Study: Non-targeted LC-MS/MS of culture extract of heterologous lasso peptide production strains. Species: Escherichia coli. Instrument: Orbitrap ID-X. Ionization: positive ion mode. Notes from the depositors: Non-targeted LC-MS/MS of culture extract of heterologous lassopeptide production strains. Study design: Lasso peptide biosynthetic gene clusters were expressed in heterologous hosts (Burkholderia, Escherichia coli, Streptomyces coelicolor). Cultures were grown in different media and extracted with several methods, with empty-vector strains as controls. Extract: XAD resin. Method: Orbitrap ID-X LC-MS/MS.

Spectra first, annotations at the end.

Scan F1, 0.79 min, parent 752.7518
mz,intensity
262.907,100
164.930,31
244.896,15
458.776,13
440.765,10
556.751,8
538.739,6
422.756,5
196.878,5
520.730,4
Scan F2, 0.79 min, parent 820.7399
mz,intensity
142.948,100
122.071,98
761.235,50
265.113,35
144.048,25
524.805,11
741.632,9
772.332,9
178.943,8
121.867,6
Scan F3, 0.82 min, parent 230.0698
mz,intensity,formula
138.022,100,C3H8NO3S+
126.022,37,C2H8NO3S+
56.050,23,C3H6N+
120.011,18,C3H6NO2S+
108.011,14,C2H6NO2S+
57.034,13,C3H5O+
164.038,12,C5H10NO3S+
230.070,4,C6H16NO6S+ (precursor)
68.049,3,
Scan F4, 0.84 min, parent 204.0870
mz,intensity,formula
84.045,100,C4H6NO+
138.056,44,C7H8NO2+
96.045,40,C5H6NO+
126.056,39,C6H8NO2+
97.029,36,C5H5O2+
68.050,31,C4H6N+
98.061,16,C5H8NO+
114.056,14,C5H8NO2+
60.045,12,C2H6NO+
144.067,11,
Scan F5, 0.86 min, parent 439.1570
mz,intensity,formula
126.055,100,C6H8NO2+
84.044,32,C4H6NO+
218.067,26,C8H12NO6+
138.055,26,C7H8NO2+
204.087,9,C8H14NO5+
200.056,7,C8H10NO5+
168.066,4,
182.046,3,
186.077,3,
Scan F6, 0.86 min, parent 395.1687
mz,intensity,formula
221.104,100,C10H13N4O2+
249.099,84,C11H13N4O3+
110.071,51,C5H8N3+
176.082,32,C9H10N3O+
147.077,21,C5H11N2O3+
130.050,19,
84.044,14,C4H6NO+
70.065,11,C4H8N+
204.077,9,C10H10N3O2+
84.081,9,
Scan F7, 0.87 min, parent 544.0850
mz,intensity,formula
136.062,100,C5H6N5+
348.072,17,
292.105,15,
129.102,9,C6H13N2O+
110.071,9,C5H8N3+
156.077,8,C6H10N3O2+
84.081,7,C5H10N+
293.089,7,
84.044,5,C4H6NO+
72.081,5,C4H10N+
Scan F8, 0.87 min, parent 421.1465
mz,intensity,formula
70.065,100,C4H8N+
138.056,98,C7H8NO2+
357.192,76,
126.056,74,C6H8NO2+
175.121,45,
84.045,41,C4H6NO+
158.094,36,
173.130,33,
72.081,29,C4H10N+
110.072,25,
Scan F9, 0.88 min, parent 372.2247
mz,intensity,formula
160.145,100,C7H18N3O+
70.065,69,C4H8N+
86.096,45,C5H12N+
84.081,37,C5H10N+
129.102,35,C6H13N2O+
110.071,33,C5H8N3+
245.198,28,C11H25N4O2+
143.118,25,C7H15N2O+
72.081,24,C4H10N+
197.092,19,C9H13N2O3+
Scan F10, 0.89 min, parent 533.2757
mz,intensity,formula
244.166,100,C11H22N3O3+
129.102,52,C6H13N2O+
138.055,39,C7H8NO2+
226.156,36,
533.280,33,C22H41N6O7S+ (precursor)
84.081,30,C5H10N+
315.204,28,C14H27N4O4+
136.062,24,C5H6N5+
147.113,20,C6H15N2O2+
219.081,17,
Scan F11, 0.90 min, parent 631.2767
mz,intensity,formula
263.106,100,
166.053,25,C5H12NO3S+
199.108,21,C9H15N2O3+
631.275,15,C26H43N6O10S+ (precursor)
240.135,6,C11H18N3O3+
129.102,6,C6H13N2O+
374.139,5,
369.178,5,C16H25N4O6+
351.167,5,
222.124,4,C11H16N3O2+
Scan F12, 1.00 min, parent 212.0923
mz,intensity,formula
81.033,100,C5H5O+
70.065,73,C4H8N+
150.055,50,C8H8NO2+
122.060,32,C7H8NO+
71.068,31,
98.060,28,C5H8NO+
184.097,28,C9H14NO3+
94.065,27,C6H8N+
110.060,26,C6H8NO+
170.914,21,
Scan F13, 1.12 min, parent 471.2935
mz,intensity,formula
244.129,100,C10H18N3O4+
147.076,19,C5H11N2O3+
70.065,18,C4H8N+
129.102,14,C6H13N2O+
227.103,6,C10H15N2O4+
130.050,6,C5H8NO3+
84.081,5,C5H10N+
471.292,4,C21H39N6O6+ (precursor)
136.062,2,
Scan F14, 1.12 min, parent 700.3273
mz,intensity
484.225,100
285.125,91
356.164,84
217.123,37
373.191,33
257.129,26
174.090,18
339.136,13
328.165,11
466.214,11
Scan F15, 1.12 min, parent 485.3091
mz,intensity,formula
244.166,100,C11H22N3O3+
86.096,43,C5H12N+
70.065,32,C4H8N+
129.102,18,C6H13N2O+
84.081,15,C5H10N+
131.118,14,C6H15N2O+
226.156,13,
242.151,10,C11H20N3O3+
147.113,10,C6H15N2O2+
177.033,8,
Scan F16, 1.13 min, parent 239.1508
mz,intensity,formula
124.087,100,C6H10N3+
81.045,57,C4H5N2+
122.071,43,C6H8N3+
211.156,26,C10H19N4O+
90.091,17,C4H12NO+
239.151,16,C11H19N4O2+ (precursor)
110.071,15,C5H8N3+
58.065,4,C3H8N+
59.060,4,
100.076,3,
Scan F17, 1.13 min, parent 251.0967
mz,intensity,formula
251.097,100,C11H15N4OS+ (precursor)
210.070,69,C9H12N3OS+
139.098,60,C6H11N4+
70.065,53,C4H8N+
122.071,41,C6H8N3+
81.045,39,C4H5N2+
110.071,37,C5H8N3+
85.065,27,C5H9O+
220.079,24,C10H12N4S+•
84.081,23,C5H10N+
Scan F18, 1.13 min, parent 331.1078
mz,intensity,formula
122.071,100,C6H8N3+
139.098,43,C6H11N4+
81.045,12,C4H5N2+
85.065,8,C5H9O+
167.093,5,C7H11N4O+
150.066,5,C7H8N3O+
331.107,5,C12H19N4O5S+ (precursor)
123.079,2,
113.060,2,
206.129,2,
Scan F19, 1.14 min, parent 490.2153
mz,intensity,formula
203.103,100,C8H15N2O4+
70.065,44,C4H8N+
217.082,18,C8H13N2O5+
274.140,9,C11H20N3O5+
189.087,7,C7H13N2O4+
141.102,5,C7H13N2O+
171.077,4,C7H11N2O3+
74.060,3,
169.097,3,
288.119,3,
Scan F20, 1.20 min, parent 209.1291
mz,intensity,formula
70.065,100,C4H8N+
84.081,60,C5H10N+
125.071,54,C6H9N2O+
209.130,24,C11H17N2O2+ (precursor)
72.081,19,C4H10N+
55.054,15,C4H7+
110.072,10,
68.049,9,C4H6N+
84.044,9,C4H6NO+
67.054,9,C5H7+

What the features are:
F1 (752.7518): Not annotated.
F2 (820.7399): No annotation.
F3 (230.0698): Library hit: TES; C6H15NO6S; [M+H]+; O=S(=O)(O)CCNC(CO)(CO)CO.
F4 (204.0870): Ion formula C8H14NO5+; adduct and structure open. Likely class: Organooxygen compounds.
F5 (439.1570): Ion C16H27N2O12+, likely [M+H]+ of C16H26N2O12; structure open.
F6 (395.1687): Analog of Thyrotropin releasing hormone (N=C(O)C1CCCN1C(=O)C(Cc1cnc[nH]1)N=C(O)C1CCC(O)=N1); mass difference +31.9898, +O2. Formula C16H22N6O6, [M+H]+. Probably two more oxygens; the site is not known. Treat the relationship as a lead only.
F7 (544.0850): Ion C15H24N5O13P2+, likely [M+H]+ of C15H23N5O13P2; structure open. Likely class: Purine nucleotides.
F8 (421.1465): Ion formula C16H25N2O11+; adduct and structure open. Another ion of the same compound would help confirm this.
F9 (372.2247): Ion C16H30N5O5+, likely [M+H]+ of C16H29N5O5; structure open.
F10 (533.2757): Ion C22H41N6O7S+, likely [M+H]+ of C22H40N6O7S; structure open.
F11 (631.2767): Ion C26H43N6O10S+, likely [M+H]+ of C26H42N6O10S; structure open.
Structure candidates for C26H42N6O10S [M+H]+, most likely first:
  CS(=O)CCC(NC(=O)C1CCCN1C(=O)C(CCC(=O)O)NC(=O)C(CCCCN)NC(=O)C1CCC(=O)N1)C(=O)O (in silico) 23%
  something else 77%
F12 (212.0923): Ion formula C10H14NO4+; adduct and structure open.
F13 (471.2935): Ion formula C21H39N6O6+; adduct and structure open. Likely class: Carboxylic acids and derivatives.
F14 (700.3273): C37H43FN7O6+ fits the precursor and fragments; [M+H]+ of C37H42FN7O6. Structure not assigned.
F15 (485.3091): Ion C22H41N6O6+, likely [M+H]+ of C22H40N6O6; structure open. Likely class: Polypeptides.
Structure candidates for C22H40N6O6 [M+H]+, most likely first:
  CCC(C)C(N)C(=O)NC(CCC(N)=O)C(=O)N1CCCC1C(=O)NC(CCCCN)C(=O)O (in silico) 17%
  CC(C)CC(N)C(=O)NC(CCC(N)=O)C(=O)N1CCCC1C(=O)NC(CCCCN)C(=O)O (in silico) 3%
  something else 80%
F16 (239.1508): Ion formula C11H19N4O2+; adduct and structure open.
F17 (251.0967): Tentative composition C11H15N4OS+.
F18 (331.1078): Ion C12H19N4O5S+, likely [M+H]+ of C12H18N4O5S; structure open.
Structure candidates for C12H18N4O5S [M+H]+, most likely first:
  CC(=C(CCO)S(=O)(=O)O)N(C=O)Cc1cnc(C)nc1N 34%
  something else 66%
F19 (490.2153): Ion C19H32N5O10+, likely [M+H]+ of C19H31N5O10; structure open. Likely class: Polypeptides.
F20 (209.1291): Ion formula C11H17N2O2+; adduct and structure open.
